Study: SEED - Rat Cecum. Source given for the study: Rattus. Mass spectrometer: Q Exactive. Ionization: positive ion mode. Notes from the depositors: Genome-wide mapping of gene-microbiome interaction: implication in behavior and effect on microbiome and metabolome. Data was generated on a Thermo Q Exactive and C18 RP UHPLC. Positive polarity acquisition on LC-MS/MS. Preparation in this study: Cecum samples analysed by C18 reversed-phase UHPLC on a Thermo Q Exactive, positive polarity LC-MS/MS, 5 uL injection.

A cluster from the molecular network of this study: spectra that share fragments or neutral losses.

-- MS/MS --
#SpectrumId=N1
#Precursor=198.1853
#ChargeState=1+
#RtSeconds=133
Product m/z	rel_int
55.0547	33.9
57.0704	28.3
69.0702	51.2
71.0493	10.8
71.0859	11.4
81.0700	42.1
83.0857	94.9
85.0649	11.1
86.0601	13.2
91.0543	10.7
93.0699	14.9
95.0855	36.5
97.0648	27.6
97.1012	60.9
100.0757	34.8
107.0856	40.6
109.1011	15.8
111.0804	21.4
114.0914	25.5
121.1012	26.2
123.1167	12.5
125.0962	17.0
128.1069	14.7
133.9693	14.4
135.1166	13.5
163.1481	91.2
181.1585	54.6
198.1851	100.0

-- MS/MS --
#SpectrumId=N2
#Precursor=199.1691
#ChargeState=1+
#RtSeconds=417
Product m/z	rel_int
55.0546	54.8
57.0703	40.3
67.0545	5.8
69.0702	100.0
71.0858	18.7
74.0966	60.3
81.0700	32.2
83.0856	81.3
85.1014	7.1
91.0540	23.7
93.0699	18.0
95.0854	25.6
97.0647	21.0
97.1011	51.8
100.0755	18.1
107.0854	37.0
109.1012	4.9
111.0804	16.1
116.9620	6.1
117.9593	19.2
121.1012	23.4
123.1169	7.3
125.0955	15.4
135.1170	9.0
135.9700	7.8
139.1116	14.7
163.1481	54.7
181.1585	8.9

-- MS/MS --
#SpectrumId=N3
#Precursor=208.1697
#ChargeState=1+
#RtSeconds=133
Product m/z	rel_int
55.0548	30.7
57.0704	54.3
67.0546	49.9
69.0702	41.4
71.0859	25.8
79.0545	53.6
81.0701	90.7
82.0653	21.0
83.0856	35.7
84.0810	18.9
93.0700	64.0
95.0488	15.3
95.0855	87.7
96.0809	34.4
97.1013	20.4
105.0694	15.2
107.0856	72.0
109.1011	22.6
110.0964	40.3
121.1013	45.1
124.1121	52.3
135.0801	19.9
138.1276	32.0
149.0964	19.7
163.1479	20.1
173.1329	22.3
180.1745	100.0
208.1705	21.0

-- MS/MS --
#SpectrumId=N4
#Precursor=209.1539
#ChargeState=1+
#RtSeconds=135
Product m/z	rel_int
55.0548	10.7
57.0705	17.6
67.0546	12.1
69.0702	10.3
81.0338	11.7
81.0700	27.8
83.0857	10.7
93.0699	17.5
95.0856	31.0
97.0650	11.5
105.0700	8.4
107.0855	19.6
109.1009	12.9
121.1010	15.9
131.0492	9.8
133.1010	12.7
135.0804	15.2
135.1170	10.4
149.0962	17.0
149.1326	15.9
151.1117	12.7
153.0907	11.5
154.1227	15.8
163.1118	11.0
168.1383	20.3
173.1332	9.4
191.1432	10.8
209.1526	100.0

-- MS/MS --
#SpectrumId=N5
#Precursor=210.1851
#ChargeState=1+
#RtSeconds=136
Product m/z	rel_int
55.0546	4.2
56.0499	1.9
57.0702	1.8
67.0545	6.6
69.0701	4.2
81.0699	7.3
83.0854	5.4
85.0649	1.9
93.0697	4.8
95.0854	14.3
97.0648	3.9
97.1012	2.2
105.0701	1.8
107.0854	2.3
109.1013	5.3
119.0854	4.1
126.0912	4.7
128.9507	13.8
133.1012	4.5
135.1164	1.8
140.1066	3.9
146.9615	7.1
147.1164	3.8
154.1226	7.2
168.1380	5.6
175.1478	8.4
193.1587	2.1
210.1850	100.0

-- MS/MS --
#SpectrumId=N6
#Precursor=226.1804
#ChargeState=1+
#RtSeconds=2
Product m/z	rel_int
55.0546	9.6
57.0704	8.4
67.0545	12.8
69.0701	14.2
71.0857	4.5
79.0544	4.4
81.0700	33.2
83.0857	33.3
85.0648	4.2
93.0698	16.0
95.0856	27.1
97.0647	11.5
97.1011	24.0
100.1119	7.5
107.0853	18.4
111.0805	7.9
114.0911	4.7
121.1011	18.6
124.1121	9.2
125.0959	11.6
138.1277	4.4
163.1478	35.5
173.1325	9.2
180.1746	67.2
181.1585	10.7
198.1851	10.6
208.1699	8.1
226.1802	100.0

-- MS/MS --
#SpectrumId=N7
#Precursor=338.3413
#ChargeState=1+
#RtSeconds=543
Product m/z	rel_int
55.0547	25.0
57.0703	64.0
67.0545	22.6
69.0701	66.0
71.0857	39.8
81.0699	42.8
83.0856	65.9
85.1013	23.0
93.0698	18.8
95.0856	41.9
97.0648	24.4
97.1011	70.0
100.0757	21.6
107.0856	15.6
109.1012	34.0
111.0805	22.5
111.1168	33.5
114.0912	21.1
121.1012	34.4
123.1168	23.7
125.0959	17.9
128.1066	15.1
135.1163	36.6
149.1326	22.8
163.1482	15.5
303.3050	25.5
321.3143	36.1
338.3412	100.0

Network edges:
N7 - N1: 140.1561 (+C10H20)
N2 - N1: 0.9838 (+O -HN)
N6 - N1: 27.9951 (+CO)
N5 - N1: 11.9998 (+C)
N6 - N3: 18.0107 (+H2O)
N4 - N3: 0.9842 (+O -HN)

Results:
N7: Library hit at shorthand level: FA 22:1 amide | C22H43NO | [M+H]+. The chain is known only by its carbons and double bonds.
N1: Fragment formulas: 181.1585 C12H21O+, 163.1481 C12H19+, 97.1012 C7H13+, 83.0857 C6H11+. The ion is C12H24NO+. Estimated probability 1.00.
N2: The ion is C12H23O2+.
N6: The ion is C13H24NO2+.
N5: The ion is C13H24NO+.
N3: Peaks explained: 180.1745 C12H22N+, 107.0856 C8H11+, 95.0855 C7H11+, 81.0701 C6H9+. The ion is C13H22NO+. Estimated probability 0.97.
N4: The ion is C13H21O2+.
